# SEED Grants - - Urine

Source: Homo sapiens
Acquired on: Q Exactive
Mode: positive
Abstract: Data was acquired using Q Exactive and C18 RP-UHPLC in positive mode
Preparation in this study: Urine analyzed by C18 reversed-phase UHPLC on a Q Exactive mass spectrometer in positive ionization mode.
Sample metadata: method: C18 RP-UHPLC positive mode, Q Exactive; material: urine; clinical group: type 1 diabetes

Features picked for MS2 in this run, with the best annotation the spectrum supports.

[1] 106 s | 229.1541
m_z = 70.0654 rel_int = 31 ion = C4H8N+ loss of C7H13NO3, m_z = 72.0810 rel_int = 13 ion = C4H10N+ loss of C7H11NO3, m_z = 99.0917 rel_int = 21 ion = C5H11N2+ loss of C6H10O3, m_z = 109.0648 rel_int = 13 ion = C7H9O+ loss of C4H12N2O2, m_z = 127.0865 rel_int = 100 ion = C6H11N2O+ loss of C5H10O2, m_z = 137.0597 rel_int = 27 ion = C8H9O2+ loss of C3H12N2O, m_z = 141.1022 rel_int = 61 ion = C7H13N2O+ loss of C4H8O2, m_z = 155.0814 rel_int = 18 ion = C7H11N2O2+ loss of C4H10O, m_z = 158.9881 rel_int = 23, m_z = 183.1492 rel_int = 41 ion = C10H19N2O+ loss of CH2O2, m_z = 201.0098 rel_int = 13, m_z = 211.1442 rel_int = 90 ion = C11H19N2O2+ loss of H2O, m_z = 212.0376 rel_int = 52, m_z = 229.1551 rel_int = 21 ion = precursor
Result: C11H21N2O3+; most likely C11H20N2O3 as [M+H]+. No structure assigned. Class: Carboxylic acids and derivatives. Confidence 0.97.

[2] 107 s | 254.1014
m_z = 76.0395 rel_int = 28 ion = C2H6NO2+ loss of C10H10O3, m_z = 81.0337 rel_int = 17 ion = C5H5O+ loss of C7H11NO4, m_z = 87.0442 rel_int = 25 ion = C4H7O2+ loss of C8H9NO3, m_z = 91.0542 rel_int = 17 ion = C7H7+ loss of C5H9NO5, m_z = 94.0653 rel_int = 11 ion = C6H8N+ loss of C6H8O5, m_z = 127.0389 rel_int = 10 ion = C6H7O3+ loss of C6H9NO2, m_z = 137.0597 rel_int = 100 ion = C8H9O2+ loss of C4H7NO3, m_z = 177.0299 rel_int = 11, m_z = 179.0704 rel_int = 33 ion = C10H11O3+ loss of C2H5NO2, m_z = 180.1018 rel_int = 12 ion = C10H14NO2+ loss of C2H2O3, m_z = 188.0710 rel_int = 17 ion = C11H10NO2+ loss of CH6O3, m_z = 208.0969 rel_int = 21 ion = C11H14NO3+ loss of CH2O2, m_z = 236.0910 rel_int = 11 ion = C12H14NO4+ loss of H2O, m_z = 254.1000 rel_int = 23 ion = precursor
Result: C12H16NO5+; most likely C12H15NO5 as [M+H]+. No structure assigned. Class: Carboxylic acids and derivatives. Confidence 0.91.

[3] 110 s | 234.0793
m_z = 61.0109 rel_int = 35 ion = C2H5S+ loss of C7H11NO4, m_z = 61.0401 rel_int = 43, m_z = 71.0494 rel_int = 70 ion = C4H7O+ loss of C5H9NO3S, m_z = 78.0373 rel_int = 61 ion = C2H8NS+ loss of C7H8O4, m_z = 114.0912 rel_int = 38 ion = C6H12NO+ loss of C3H4O3S, m_z = 122.0268 rel_int = 31 ion = C3H8NO2S+ loss of C6H8O2, m_z = 146.0268 rel_int = 67 ion = C5H8NO2S+ loss of C4H8O2, m_z = 147.0112 rel_int = 41 ion = C5H7O3S+ loss of C4H9NO, m_z = 148.0789 rel_int = 100 ion = C6H14NOS+ loss of C3H2O3, m_z = 153.0912 rel_int = 43 ion = C9H13O2+ loss of H3NO2S, m_z = 164.0374 rel_int = 89 ion = C5H10NO3S+ loss of C4H6O, m_z = 175.0786 rel_int = 32 ion = C8H15O2S+ loss of CHNO2, m_z = 181.1222 rel_int = 43, m_z = 199.1323 rel_int = 38
Result: C9H16NO4S+; most likely C9H15NO4S as [M+H]+. No structure assigned. Confidence 0.93.
Ranked candidates for C9H15NO4S [M+H]+: 26% CC(C)C(=O)NCCSC(=O)CC(=O)O; 3% CCCC(=O)NCCSC(=O)CC(=O)O (in silico); 71% none of these

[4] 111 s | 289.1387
m_z = 70.0290 rel_int = 18 ion = C3H4NO+, m_z = 86.0964 rel_int = 100 ion = C5H12N+, m_z = 88.0392 rel_int = 19 ion = C3H6NO2+, m_z = 129.0656 rel_int = 8 ion = C5H9N2O2+ loss of C7H12O4, m_z = 130.0498 rel_int = 48 ion = C5H8NO3+ loss of C7H13NO3, m_z = 131.0486 rel_int = 16 ion = C9H7O+ loss of C3H14N2O5, m_z = 132.1017 rel_int = 30 ion = C6H14NO2+ loss of C6H7NO4, m_z = 147.0762 rel_int = 7 ion = C5H11N2O3+ loss of C7H10O3, m_z = 149.0596 rel_int = 6 ion = C9H9O2+ loss of C3H12N2O4, m_z = 158.0446 rel_int = 14 ion = C6H8NO4+ loss of C6H13NO2, m_z = 201.1232 rel_int = 16 ion = C9H17N2O3+ loss of C3H4O3, m_z = 225.1235 rel_int = 6 ion = C11H17N2O3+ loss of CH2O2 + H2O, m_z = 243.1335 rel_int = 9 ion = C11H19N2O4+ loss of CH2O2, m_z = 247.1286 rel_int = 7 ion = C10H19N2O5+ loss of C2H2O
Result: C12H21N2O6+; most likely C12H20N2O6 as [M+H]+. No structure assigned. Confidence 0.99.

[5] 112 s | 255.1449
m_z = 76.0395 rel_int = 20 ion = C2H6NO2+ loss of C9H13N3O, m_z = 84.0808 rel_int = 20 ion = C5H10N+ loss of C6H9N3O3, m_z = 87.0440 rel_int = 9 ion = C4H7O2+ loss of C7H12N4O, m_z = 91.0542 rel_int = 16 ion = C7H7+ loss of C4H12N4O3, m_z = 109.0648 rel_int = 10 ion = C7H9O+ loss of C4H10N4O2, m_z = 110.0712 rel_int = 100 ion = C5H8N3+ loss of C6H11NO3, m_z = 127.0386 rel_int = 7 ion = C6H7O3+ loss of C5H12N4, m_z = 134.0598 rel_int = 9 ion = C8H8NO+ loss of C3H11N3O2, m_z = 156.0767 rel_int = 18 ion = C6H10N3O2+ loss of C5H9NO, m_z = 166.0316 rel_int = 9, m_z = 167.1177 rel_int = 11 ion = C9H15N2O+ loss of C2H4N2O2, m_z = 209.1427 rel_int = 12, m_z = 210.0758 rel_int = 10, m_z = 255.1444 rel_int = 70 ion = precursor
Result: C11H19N4O3+; most likely C11H18N4O3 as [M+H]+. No structure assigned. Class: Carboxylic acids and derivatives. Confidence 0.97.

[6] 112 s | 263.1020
m_z = 116.0705 rel_int = 26 ion = C5H10NO2+ loss of C8H5NO2, m_z = 120.0807 rel_int = 24 ion = C8H10N+ loss of C5H5NO4, m_z = 121.0646 rel_int = 8 ion = C8H9O+ loss of C5H6N2O3, m_z = 130.0650 rel_int = 12 ion = C9H8N+ loss of C4H7NO4, m_z = 149.0597 rel_int = 9 ion = C9H9O2+ loss of C4H6N2O2, m_z = 157.0760 rel_int = 100 ion = C10H9N2+ loss of C3H6O4, m_z = 158.0600 rel_int = 15 ion = C10H8NO+ loss of C3H7NO3, m_z = 167.0702 rel_int = 4 ion = C9H11O3+ loss of C4H4N2O, m_z = 175.0865 rel_int = 56 ion = C10H11N2O+ loss of C3H4O3, m_z = 185.0808 rel_int = 8 ion = C9H13O4+ loss of C4H2N2, m_z = 203.0812 rel_int = 23 ion = C11H11N2O2+ loss of C2H4O2, m_z = 217.0971 rel_int = 7 ion = C12H13N2O2+ loss of CH2O2, m_z = 221.0920 rel_int = 24 ion = C11H13N2O3+ loss of C2H2O, m_z = 245.0903 rel_int = 10
Result: C13H15N2O4+; most likely C13H14N2O4 as [M+H]+. No structure assigned. Class: Indoles and derivatives. Confidence 0.97.
Ranked candidates for C13H14N2O4 [M+H]+: 40% CC(=O)N1C(C(=O)O)CC2(O)c3ccccc3NC12; 16% 2-acetamido-3-(2-oxo-1,3-dihydroindol-3-yl)propanoic acid, CC(=O)NC(CC1C(=O)Nc2ccccc21)C(=O)O; 44% none of these

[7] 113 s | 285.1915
m_z = 70.0653 rel_int = 82 ion = C4H8N+, m_z = 84.0808 rel_int = 12 ion = C5H10N+, m_z = 100.1120 rel_int = 27 ion = C6H14N+ loss of C7H11N3O3, m_z = 116.0705 rel_int = 43 ion = C5H10NO2+ loss of C8H15N3O, m_z = 134.0964 rel_int = 28 ion = C9H12N+ loss of C4H13N3O3, m_z = 170.1287 rel_int = 74 ion = C8H16N3O+ loss of C5H9NO2, m_z = 174.0912 rel_int = 12 ion = C11H12NO+ loss of C2H13N3O2, m_z = 197.1280 rel_int = 18 ion = C10H17N2O2+ loss of C3H8N2O, m_z = 220.0968 rel_int = 33, m_z = 221.0998 rel_int = 12, m_z = 222.1599 rel_int = 35 ion = C12H20N3O+ loss of CH5NO2, m_z = 240.1709 rel_int = 15 ion = C12H22N3O2+ loss of CH3NO, m_z = 268.1647 rel_int = 10 ion = C13H22N3O3+ loss of NH3, m_z = 285.1913 rel_int = 100 ion = precursor
Result: C13H25N4O3+; most likely C13H24N4O3 as [M+H]+. No structure assigned. Class: Carboxylic acids and derivatives. Confidence 0.81.

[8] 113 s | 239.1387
m_z = 70.0654 rel_int = 40 ion = C4H8N+ loss of C8H11NO3, m_z = 89.0596 rel_int = 33, m_z = 105.0336 rel_int = 67 ion = C7H5O+ loss of C5H14N2O2, m_z = 114.0661 rel_int = 19, m_z = 121.0647 rel_int = 100 ion = C8H9O+ loss of C4H10N2O2, m_z = 134.0964 rel_int = 24 ion = C9H12N+ loss of C3H7NO3, m_z = 161.1072 rel_int = 40 ion = C10H13N2+ loss of C2H6O3, m_z = 165.1021 rel_int = 26 ion = C9H13N2O+ loss of C3H6O2, m_z = 173.0627 rel_int = 22, m_z = 175.1231 rel_int = 20 ion = C11H15N2+ loss of CH2O2 + H2O, m_z = 203.1180 rel_int = 28 ion = C12H15N2O+ loss of 2 H2O, m_z = 220.0957 rel_int = 23, m_z = 221.1296 rel_int = 46, m_z = 239.1397 rel_int = 74 ion = precursor
Result: The ion is C12H19N2O3+. Confidence 0.99.

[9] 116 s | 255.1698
m_z = 84.0808 rel_int = 83 ion = C5H10N+ loss of C8H13NO3, m_z = 86.0965 rel_int = 14 ion = C5H12N+ loss of C8H11NO3, m_z = 102.0912 rel_int = 12 ion = C5H12NO+ loss of C8H11NO2, m_z = 109.0647 rel_int = 11 ion = C7H9O+ loss of C6H14N2O2, m_z = 112.0756 rel_int = 38 ion = C6H10NO+ loss of C7H13NO2, m_z = 128.0704 rel_int = 17 ion = C6H10NO2+ loss of C7H13NO, m_z = 130.0496 rel_int = 9 ion = C5H8NO3+ loss of C8H15N, m_z = 154.0860 rel_int = 13 ion = C8H12NO2+ loss of C5H11NO, m_z = 166.0321 rel_int = 10, m_z = 172.0967 rel_int = 43 ion = C8H14NO3+ loss of C5H9N, m_z = 209.1285 rel_int = 15 ion = C11H17N2O2+ loss of C2H6O, m_z = 237.1609 rel_int = 10, m_z = 238.1071 rel_int = 21, m_z = 255.1700 rel_int = 100 ion = precursor
Result: C13H23N2O3+; most likely C13H22N2O3 as [M+H]+. No structure assigned. Confidence 0.78.

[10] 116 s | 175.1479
m_z = 61.0111 rel_int = 11, m_z = 69.0701 rel_int = 72 ion = C5H9+ loss of C8H10, m_z = 73.0650 rel_int = 9, m_z = 89.9637 rel_int = 15, m_z = 97.0647 rel_int = 9, m_z = 105.0698 rel_int = 13 ion = C8H9+ loss of C5H10, m_z = 115.0753 rel_int = 9, m_z = 119.0854 rel_int = 53 ion = C9H11+ loss of C4H8, m_z = 130.0650 rel_int = 48, m_z = 133.1010 rel_int = 45 ion = C10H13+ loss of C3H6, m_z = 156.1019 rel_int = 14, m_z = 156.1382 rel_int = 12, m_z = 158.0600 rel_int = 20, m_z = 175.1480 rel_int = 100 ion = precursor
Result: The ion is C13H19+. Confidence 0.98.

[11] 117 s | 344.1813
m_z = 55.0547 rel_int = 7 ion = C4H7+, m_z = 70.0654 rel_int = 18 ion = C4H8N+, m_z = 85.0284 rel_int = 14 ion = C4H5O2+, m_z = 86.0964 rel_int = 24 ion = C5H12N+, m_z = 116.0705 rel_int = 100 ion = C5H10NO2+, m_z = 169.0857 rel_int = 28 ion = C9H13O3+ loss of C6H13N3O3, m_z = 201.1231 rel_int = 28 ion = C9H17N2O3+ loss of C6H9NO3
Result: C15H26N3O6+; most likely C15H25N3O6 as [M+H]+. No structure assigned. Confidence 0.99.

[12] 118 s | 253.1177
m_z = 82.0652 rel_int = 48 ion = C5H8N+ loss of C7H9NO4, m_z = 84.0808 rel_int = 69 ion = C5H10N+ loss of C7H7NO4, m_z = 96.0443 rel_int = 72 ion = C5H6NO+ loss of C7H11NO3, m_z = 105.0334 rel_int = 26 ion = C7H5O+ loss of C5H12N2O3, m_z = 128.0705 rel_int = 58 ion = C6H10NO2+ loss of C6H7NO2, m_z = 130.0862 rel_int = 12 ion = C6H12NO2+ loss of C6H5NO2, m_z = 143.0702 rel_int = 15 ion = C7H11O3+ loss of C5H6N2O, m_z = 148.0757 rel_int = 12 ion = C9H10NO+ loss of C3H7NO3, m_z = 165.1023 rel_int = 22 ion = C9H13N2O+ loss of C3H4O3, m_z = 166.0861 rel_int = 100 ion = C9H12NO2+ loss of C3H5NO2, m_z = 177.0545 rel_int = 22 ion = C10H9O3+ loss of C2H8N2O, m_z = 211.1078 rel_int = 20 ion = C10H15N2O3+ loss of C2H2O, m_z = 235.1081 rel_int = 16 ion = C12H15N2O3+ loss of H2O, m_z = 253.1178 rel_int = 26 ion = precursor
Result: The ion is C12H17N2O4+. Confidence 0.99.

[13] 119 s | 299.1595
m_z = 61.0400 rel_int = 50, m_z = 84.0445 rel_int = 41 ion = C4H6NO+, m_z = 85.0286 rel_int = 55 ion = C4H5O2+, m_z = 97.0646 rel_int = 55 ion = C6H9O+, m_z = 107.0853 rel_int = 45 ion = C8H11+ loss of C6H12N2O5, m_z = 114.0660 rel_int = 38, m_z = 125.0960 rel_int = 35 ion = C8H13O+ loss of C6H10N2O4, m_z = 129.0658 rel_int = 60 ion = C5H9N2O2+ loss of C9H14O3, m_z = 130.0499 rel_int = 100 ion = C5H8NO3+ loss of C9H15NO2, m_z = 147.0762 rel_int = 52 ion = C5H11N2O3+ loss of C9H12O2, m_z = 153.0909 rel_int = 82 ion = C9H13O2+ loss of C5H10N2O3, m_z = 153.1023 rel_int = 44 ion = C8H13N2O+ loss of C6H10O4, m_z = 170.1174 rel_int = 42 ion = C9H16NO2+ loss of C5H7NO3, m_z = 299.1599 rel_int = 39 ion = precursor
Result: C14H23N2O5+; most likely C14H22N2O5 as [M+H]+. No structure assigned. Confidence 0.79.

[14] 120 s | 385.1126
m_z = 123.0439 rel_int = 12 ion = C7H7O2+, m_z = 131.0491 rel_int = 14 ion = C9H7O+, m_z = 147.0439 rel_int = 8 ion = C9H7O2+, m_z = 149.0597 rel_int = 100 ion = C9H9O2+, m_z = 150.0632 rel_int = 5, m_z = 163.0752 rel_int = 5 ion = C10H11O2+, m_z = 191.0702 rel_int = 27 ion = C11H11O3+ loss of C6H10O7, m_z = 209.0391 rel_int = 4, m_z = 209.0808 rel_int = 60 ion = C11H13O4+ loss of C6H8O6
Result: The ion is C17H21O10+. Confidence 0.99.

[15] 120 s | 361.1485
m_z = 85.0284 rel_int = 9 ion = C4H5O2+, m_z = 93.0698 rel_int = 8 ion = C7H9+, m_z = 107.0854 rel_int = 7 ion = C8H11+, m_z = 109.0647 rel_int = 100 ion = C7H9O+, m_z = 121.0647 rel_int = 7 ion = C8H9O+, m_z = 121.1011 rel_int = 9 ion = C9H13+, m_z = 149.0597 rel_int = 7 ion = C9H9O2+, m_z = 149.0961 rel_int = 20 ion = C10H13O+, m_z = 153.0542 rel_int = 8 ion = C8H9O3+, m_z = 167.1066 rel_int = 25 ion = C10H15O2+ loss of C6H10O7, m_z = 184.0366 rel_int = 19 ion = C8H8O5+•, m_z = 185.0810 rel_int = 17 ion = C9H13O4+ loss of C7H12O5, m_z = 185.1166 rel_int = 11 ion = C10H17O3+ loss of C6H8O6, m_z = 275.0693 rel_int = 7
Result: C16H25O9+; most likely C16H24O9 as [M+H]+. No structure assigned. Confidence 0.92.

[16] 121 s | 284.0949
m_z = 56.0499 rel_int = 13 ion = C3H6N+, m_z = 61.0400 rel_int = 35, m_z = 74.0239 rel_int = 14 ion = C2H4NO2+, m_z = 84.0808 rel_int = 18 ion = C5H10N+, m_z = 91.0542 rel_int = 20 ion = C7H7+ loss of C6H11NO4S, m_z = 114.0661 rel_int = 31, m_z = 126.0551 rel_int = 13 ion = C6H8NO2+ loss of C7H10O2S, m_z = 149.0237 rel_int = 12 ion = C8H5O3+ loss of C5H13NOS, m_z = 166.0533 rel_int = 28 ion = C5H12NO3S+ loss of C8H6O, m_z = 166.0858 rel_int = 15 ion = C9H12NO2+ loss of C4H6O2S, m_z = 174.0913 rel_int = 39 ion = C11H12NO+ loss of C2H6O3S, m_z = 197.1283 rel_int = 17, m_z = 220.0968 rel_int = 100 ion = C12H14NO3+ loss of CH4OS, m_z = 253.1187 rel_int = 11
Result: C13H18NO4S+; most likely C13H17NO4S as [M+H]+. No structure assigned. Confidence 0.94.
Ranked candidates for C13H17NO4S [M+H]+: 22% 4-methylsulfinyl-2-[(2-phenylacetyl)amino]butanoic acid, CS(=O)CCC(NC(=O)Cc1ccccc1)C(=O)O (in silico); 78% none of these

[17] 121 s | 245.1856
m_z = 61.0400 rel_int = 7, m_z = 69.0701 rel_int = 5 ion = C5H9+ loss of C7H16N2O3, m_z = 84.0808 rel_int = 51 ion = C5H10N+ loss of C7H15NO3, m_z = 85.0284 rel_int = 7 ion = C4H5O2+ loss of C8H20N2O, m_z = 86.0964 rel_int = 100 ion = C5H12N+ loss of C7H13NO3, m_z = 130.0861 rel_int = 8 ion = C6H12NO2+ loss of C6H13NO, m_z = 157.0760 rel_int = 17, m_z = 158.0608 rel_int = 8, m_z = 163.0024 rel_int = 8, m_z = 175.0865 rel_int = 4, m_z = 182.1538 rel_int = 19 ion = C11H20NO+ loss of CH5NO2, m_z = 199.0865 rel_int = 4, m_z = 245.1855 rel_int = 12 ion = precursor
Result: C12H25N2O3+; most likely C12H24N2O3 as [M+H]+. No structure assigned. Class: Carboxylic acids and derivatives. Confidence 0.95.

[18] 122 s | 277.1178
m_z = 61.0400 rel_int = 8, m_z = 84.0444 rel_int = 24 ion = C4H6NO+ loss of C10H11NO3, m_z = 84.0808 rel_int = 5 ion = C5H10N+ loss of C9H7NO4, m_z = 85.0284 rel_int = 26 ion = C4H5O2+ loss of C10H12N2O2, m_z = 120.0807 rel_int = 100 ion = C8H10N+ loss of C6H7NO4, m_z = 130.0858 rel_int = 5 ion = C6H12NO2+ loss of C8H5NO2, m_z = 160.0756 rel_int = 68 ion = C10H10NO+ loss of C4H7NO3, m_z = 172.0965 rel_int = 6 ion = C8H14NO3+ loss of C6H3NO, m_z = 186.0910 rel_int = 11 ion = C12H12NO+ loss of C2H5NO3, m_z = 230.1174 rel_int = 5, m_z = 231.1125 rel_int = 41 ion = C13H15N2O2+ loss of CH2O2, m_z = 258.1121 rel_int = 10, m_z = 259.1076 rel_int = 25 ion = C14H15N2O3+ loss of H2O, m_z = 277.1190 rel_int = 7 ion = precursor
Result: C14H17N2O4+; most likely C14H16N2O4 as [M+H]+. No structure assigned. Confidence 0.81.
Ranked candidates for C14H16N2O4 [M+H]+: 17% 3-(5-benzyl-3,6-dioxopiperazin-2-yl)propanoic acid, O=C(O)CCC1NC(=O)C(Cc2ccccc2)NC1=O; 83% none of these

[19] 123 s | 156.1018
m_z = 69.0701 rel_int = 7 ion = C5H9+ loss of C3H5NO2, m_z = 86.0964 rel_int = 100 ion = C5H12N+ loss of C3H2O2, m_z = 110.0713 rel_int = 7, m_z = 114.0661 rel_int = 37, m_z = 128.1068 rel_int = 21 ion = C7H14NO+ loss of CO, m_z = 130.0650 rel_int = 7, m_z = 156.1018 rel_int = 6 ion = precursor
Result: The ion is C8H14NO2+. Confidence 1.00.
Ranked candidates: 12% N-Acetyl-allo-isoleucine, CCC(C)C(NC(C)=O)C(=O)O as [M+H-H2O]+; 7% 4-butyl-2-methyl-4H-1,3-oxazol-5-one, CCCCC1N=C(C)OC1=O as [M+H]+; 6% N-acetyl-l-leucine, CC(=O)NC(CC(C)C)C(=O)O as [M+H-H2O]+; 5% 4-[(2S)-butan-2-yl]-2-methyl-4H-1,3-oxazol-5-one, CCC(C)C1N=C(C)OC1=O as [M+H]+; 4% 2-methyl-4-(2-methylpropyl)-4H-1,3-oxazol-5-one, CC1=NC(CC(C)C)C(=O)O1 as [M+H]+; 66% none of these

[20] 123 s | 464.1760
m_z = 69.0338 rel_int = 6 ion = C4H5O+, m_z = 85.0284 rel_int = 83 ion = C4H5O2+, m_z = 86.0601 rel_int = 7, m_z = 86.0964 rel_int = 10, m_z = 91.0542 rel_int = 79 ion = C7H7+, m_z = 95.0126 rel_int = 5 ion = C5H3O2+, m_z = 97.0283 rel_int = 43 ion = C5H5O2+, m_z = 109.0285 rel_int = 5 ion = C6H5O2+, m_z = 127.0389 rel_int = 42 ion = C6H7O3+, m_z = 141.0181 rel_int = 100 ion = C6H5O4+, m_z = 145.0495 rel_int = 81 ion = C6H9O4+, m_z = 159.0287 rel_int = 17 ion = C6H7O5+, m_z = 163.0601 rel_int = 19 ion = C6H11O5+, m_z = 447.3467 rel_int = 5
Result: The ion is C19H30NO12+. Class: Organooxygen compounds. Confidence 1.00.

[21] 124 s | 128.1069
m_z = 69.0701 rel_int = 19 ion = C5H9+ loss of C2H5NO, m_z = 82.0652 rel_int = 11 ion = C5H8N+ loss of C2H6O, m_z = 86.0601 rel_int = 4 ion = C4H8NO+ loss of C3H6, m_z = 86.0964 rel_int = 100 ion = C5H12N+ loss of C2H2O, m_z = 110.0599 rel_int = 6, m_z = 128.1068 rel_int = 12 ion = precursor
Result: The ion is C7H14NO+. Confidence 1.00.
Ranked candidates: 24% 3-Amino-5-methylhexanoic acid, CC(C)CC(N)CC(=O)O as [M+H-H2O]+; 5% 4-butylazetidin-2-one, CCCCC1CC(=O)N1 as [M+H]+; 4% 3-Amino-4-methylhexanoic acid, CCC(C)C(N)CC(=O)O as [M+H-H2O]+; 3% 4-(2-methylpropyl)azetidin-2-one, CC(C)CC1CC(=O)N1 as [M+H]+; 64% none of these

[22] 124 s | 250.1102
m_z = 69.0701 rel_int = 39 ion = C5H9+ loss of C5H11NO4S, m_z = 76.0217 rel_int = 11 ion = C2H6NS+ loss of C8H14O4, m_z = 84.0444 rel_int = 26 ion = C4H6NO+ loss of C6H14O3S, m_z = 88.0393 rel_int = 18 ion = C3H6NO2+ loss of C7H14O2S, m_z = 105.0004 rel_int = 11 ion = C3H5O2S+ loss of C7H15NO2, m_z = 107.0854 rel_int = 13 ion = C8H11+ loss of C2H9NO4S, m_z = 122.0269 rel_int = 78 ion = C3H8NO2S+ loss of C7H12O2, m_z = 127.0576 rel_int = 11 ion = C7H11S+ loss of C3H9NO4, m_z = 130.0498 rel_int = 100 ion = C5H8NO3+ loss of C5H12OS, m_z = 145.0680 rel_int = 35 ion = C7H13OS+ loss of C3H7NO3, m_z = 162.0219 rel_int = 16 ion = C5H8NO3S+ loss of C5H12O, m_z = 164.0375 rel_int = 30 ion = C5H10NO3S+ loss of C5H10O, m_z = 175.1116 rel_int = 21, m_z = 191.0735 rel_int = 22 ion = C8H15O3S+ loss of C2H5NO
Result: C10H20NO4S+; most likely C10H19NO4S as [M+H]+. No structure assigned. Class: Carboxylic acids and derivatives. Confidence 0.93.

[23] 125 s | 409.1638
m_z = 86.0601 rel_int = 8 ion = C4H8NO+, m_z = 100.0757 rel_int = 8 ion = C5H10NO+, m_z = 120.0477 rel_int = 16 ion = C4H10NOS+, m_z = 163.0059 rel_int = 27 ion = C5H7O4S+, m_z = 166.0498 rel_int = 14 ion = C8H8NO3+, m_z = 172.0426 rel_int = 7 ion = C7H10NO2S+, m_z = 184.0604 rel_int = 16 ion = C8H10NO4+, m_z = 191.0371 rel_int = 63 ion = C7H11O4S+, m_z = 208.0639 rel_int = 7 ion = C7H14NO4S+, m_z = 232.0647 rel_int = 10, m_z = 243.0797 rel_int = 8 ion = C10H15N2O3S+ loss of C6H14O5, m_z = 261.0903 rel_int = 8 ion = C10H17N2O4S+ loss of C6H12O4, m_z = 279.1004 rel_int = 100 ion = C10H19N2O5S+ loss of C6H10O3, m_z = 391.1533 rel_int = 32 ion = C16H27N2O7S+ loss of H2O
Result: C16H29N2O8S+; most likely C16H28N2O8S as [M+H]+. No structure assigned. Confidence 0.95.

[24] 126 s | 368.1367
m_z = 61.0110 rel_int = 11 ion = C2H5S+, m_z = 69.0701 rel_int = 38 ion = C5H9+, m_z = 73.0651 rel_int = 7 ion = C4H9O+, m_z = 97.0648 rel_int = 14 ion = C6H9O+, m_z = 115.0753 rel_int = 38 ion = C6H11O2+, m_z = 149.0597 rel_int = 22 ion = C9H9O2+, m_z = 157.0860 rel_int = 9 ion = C8H13O3+, m_z = 175.0788 rel_int = 100 ion = C8H15O2S+ loss of C6H11NO6, m_z = 175.0960 rel_int = 13 ion = C8H15O4+ loss of C6H11NO4S, m_z = 175.1477 rel_int = 8 ion = C13H19+ loss of CH7NO8S, m_z = 209.0808 rel_int = 9 ion = C11H13O4+ loss of C3H13NO4S, m_z = 332.1154 rel_int = 8 ion = C14H22NO6S+ loss of 2 H2O, m_z = 350.1262 rel_int = 6 ion = C14H24NO7S+ loss of H2O, m_z = 368.1372 rel_int = 20 ion = precursor
Result: Level 4: C14H25NO8S | [M+H]+.

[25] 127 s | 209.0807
m_z = 103.0541 rel_int = 6 ion = C8H7+ loss of C3H6O4, m_z = 123.0439 rel_int = 21 ion = C7H7O2+ loss of C4H6O2, m_z = 131.0490 rel_int = 45 ion = C9H7O+ loss of C2H6O3, m_z = 145.0648 rel_int = 4 ion = C10H9O+ loss of CH2O2 + H2O, m_z = 147.0439 rel_int = 9 ion = C9H7O2+ loss of C2H6O2, m_z = 149.0597 rel_int = 100 ion = C9H9O2+ loss of C2H4O2, m_z = 150.0632 rel_int = 5, m_z = 191.0697 rel_int = 6 ion = C11H11O3+ loss of H2O
Result: The ion is C11H13O4+. Confidence 1.00.

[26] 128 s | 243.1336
m_z = 55.0183 rel_int = 5, m_z = 84.0444 rel_int = 70 ion = C4H6NO+ loss of C7H13NO3, m_z = 86.0964 rel_int = 100 ion = C5H12N+ loss of C6H7NO4, m_z = 97.0647 rel_int = 16, m_z = 114.0913 rel_int = 7 ion = C6H12NO+ loss of C5H7NO3, m_z = 119.0854 rel_int = 4 ion = C9H11+ loss of C2H8N2O4, m_z = 129.0656 rel_int = 19 ion = C5H9N2O2+ loss of C6H10O2, m_z = 130.0498 rel_int = 17, m_z = 132.1018 rel_int = 61 ion = C6H14NO2+ loss of C5H5NO2, m_z = 141.0657 rel_int = 7, m_z = 161.0959 rel_int = 9, m_z = 189.0904 rel_int = 5, m_z = 197.1283 rel_int = 49 ion = C10H17N2O2+ loss of CH2O2, m_z = 243.1339 rel_int = 9 ion = precursor
Result: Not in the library, but it fragments like Pyroglutamylvaline (CC(C)C(NC(=O)C1CCC(=O)N1)C(=O)O) offset by +14.0157 = +CH2. (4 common, 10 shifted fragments) Ion C11H19N2O4+, neutral C11H18N2O4. The link is tentative.

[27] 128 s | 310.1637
m_z = 60.0812 rel_int = 13 ion = C3H10N+, m_z = 85.0284 rel_int = 100 ion = C4H5O2+, m_z = 121.0647 rel_int = 6 ion = C8H9O+ loss of C8H15NO4, m_z = 149.0596 rel_int = 29 ion = C9H9O2+ loss of C7H15NO3, m_z = 251.0910 rel_int = 8 ion = C13H15O5+ loss of C3H9N, m_z = 310.1641 rel_int = 44 ion = precursor
Result: The ion is C16H24NO5+. Class: Fatty Acyls. Confidence 0.94.

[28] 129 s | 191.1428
m_z = 61.0400 rel_int = 15, m_z = 69.0701 rel_int = 17 ion = C5H9+ loss of C8H10O, m_z = 105.0698 rel_int = 10 ion = C8H9+ loss of C5H10O, m_z = 107.0854 rel_int = 28 ion = C8H11+ loss of C5H8O, m_z = 130.0497 rel_int = 10, m_z = 131.0489 rel_int = 10, m_z = 131.0853 rel_int = 18 ion = C10H11+ loss of C3H8O, m_z = 133.1010 rel_int = 17 ion = C10H13+ loss of C3H6O, m_z = 135.0802 rel_int = 12 ion = C9H11O+ loss of C4H8, m_z = 145.1009 rel_int = 17 ion = C11H13+ loss of C2H6O, m_z = 146.0600 rel_int = 16, m_z = 149.0960 rel_int = 10 ion = C10H13O+ loss of C3H6, m_z = 173.1323 rel_int = 19 ion = C13H17+ loss of H2O, m_z = 191.1425 rel_int = 100 ion = precursor
Result: The ion is C13H19O+. Confidence 0.98.
Ranked candidates for C13H18O [M+H]+: 19% 10-Isopropenyl-3,7-cyclodecadien-1-one, C=C(C)C1CC=CCCC=CCC1=O; 7% 4-but-3-enylidene-3,5,5-trimethylcyclohex-2-en-1-one, C=CCC=C1C(C)=CC(=O)CC1(C)C; 7% 1,4,4,7a-tetramethyl-1,4,5,7a-tetrahydro-2H-inden-2-one, CC1C(=O)C=C2C(C)(C)CC=CC21C; 67% none of these

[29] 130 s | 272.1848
m_z = 58.0656 rel_int = 100 ion = C3H8N+, m_z = 81.0700 rel_int = 10 ion = C6H9+ loss of C8H17NO4, m_z = 84.0808 rel_int = 11 ion = C5H10N+ loss of C9H16O4, m_z = 115.0388 rel_int = 6 ion = C5H7O3+ loss of C9H19NO, m_z = 123.1167 rel_int = 27 ion = C9H15+ loss of C5H11NO4, m_z = 126.0913 rel_int = 14 ion = C7H12NO+ loss of C7H14O3, m_z = 140.1433 rel_int = 9 ion = C9H18N+ loss of C5H8O4, m_z = 272.1852 rel_int = 77 ion = precursor
Result: C14H26NO4+; most likely C14H25NO4 as [M+H]+. No structure assigned. Class: Fatty Acyls. Confidence 0.96.
Ranked candidates for C14H25NO4 [M+H]+: 25% COC(=O)CCC(=O)OC1CC(C)(C)NC(C)(C)C1; 23% CC1(C)CC(OC(=O)CCCC(=O)O)CC(C)(C)N1; 4% CC(CC(=O)OC1CC(C)(C)NC(C)(C)C1)C(=O)O; 48% none of these

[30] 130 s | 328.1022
m_z = 73.0286 rel_int = 7 ion = C3H5O2+, m_z = 84.0808 rel_int = 15 ion = C5H10N+, m_z = 85.0284 rel_int = 12 ion = C4H5O2+, m_z = 89.0597 rel_int = 22 ion = C4H9O2+, m_z = 99.0440 rel_int = 59 ion = C5H7O2+, m_z = 117.0545 rel_int = 9 ion = C5H9O3+, m_z = 133.0859 rel_int = 10 ion = C6H13O3+ loss of C8H5NO5, m_z = 152.0705 rel_int = 100 ion = C8H10NO2+ loss of C6H8O6, m_z = 153.0740 rel_int = 4, m_z = 166.0861 rel_int = 16 ion = C9H12NO2+ loss of C5H6O6
Result: The ion is C14H18NO8+. Class: Organooxygen compounds. Confidence 1.00.

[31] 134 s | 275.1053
m_z = 56.0499 rel_int = 5 ion = C3H6N+, m_z = 70.0654 rel_int = 26 ion = C4H8N+, m_z = 104.0527 rel_int = 21 ion = C4H10NS+ loss of C7H9NO4, m_z = 116.0705 rel_int = 100 ion = C5H10NO2+ loss of C6H9NO2S
Result: C11H19N2O4S+; most likely C11H18N2O4S as [M+H]+. No structure assigned. Class: Carboxylic acids and derivatives. Confidence 1.00.
Ranked candidates for C11H18N2O4S [M+H]+: 23% CSCCC(NC=O)C(=O)N1CCCC1C(=O)O (in silico); 77% none of these

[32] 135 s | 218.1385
m_z = 86.0601 rel_int = 25 ion = C4H8NO+ loss of C6H12O3, m_z = 86.0964 rel_int = 100 ion = C5H12N+ loss of C5H8O4, m_z = 87.0440 rel_int = 10 ion = C4H7O2+ loss of C6H13NO2, m_z = 132.1018 rel_int = 38 ion = C6H14NO2+ loss of C4H6O2, m_z = 172.1331 rel_int = 25 ion = C9H18NO2+ loss of CH2O2, m_z = 218.1400 rel_int = 4 ion = precursor
Result: Level 3: related to the [M+H]+ ion of 3-hydroxypentanoyl leucine, CCC(O)CC(=O)NC(CC(C)C)C(=O)O, with -CH2 (-14.0157 Da). (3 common, 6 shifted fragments) Ion C10H20NO4+, neutral C10H19NO4. Most simply one CH2 fewer (demethylated form or lower homolog), position undetermined. Treat the relationship as a lead only.

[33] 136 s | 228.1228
m_z = 70.0654 rel_int = 6 ion = C4H8N+ loss of C7H10O4, m_z = 71.0857 rel_int = 16 ion = C5H11+ loss of C6H7NO4, m_z = 83.0605 rel_int = 7, m_z = 84.0444 rel_int = 52 ion = C4H6NO+ loss of C7H12O3, m_z = 86.0963 rel_int = 4 ion = C5H12N+ loss of C6H6O4, m_z = 95.0490 rel_int = 4 ion = C6H7O+ loss of C5H11NO3, m_z = 99.0804 rel_int = 14 ion = C6H11O+ loss of C5H7NO3, m_z = 102.0549 rel_int = 18 ion = C4H8NO2+ loss of C7H10O2, m_z = 109.0648 rel_int = 6 ion = C7H9O+ loss of C4H9NO3, m_z = 116.1069 rel_int = 23 ion = C6H14NO+ loss of C5H4O3, m_z = 130.0498 rel_int = 100 ion = C5H8NO3+ loss of C6H10O, m_z = 133.1011 rel_int = 5 ion = C10H13+ loss of CH5NO4, m_z = 158.9878 rel_int = 6, m_z = 183.0915 rel_int = 11
Result: The ion is C11H18NO4+. Class: Carboxylic acids and derivatives. Confidence 1.00.
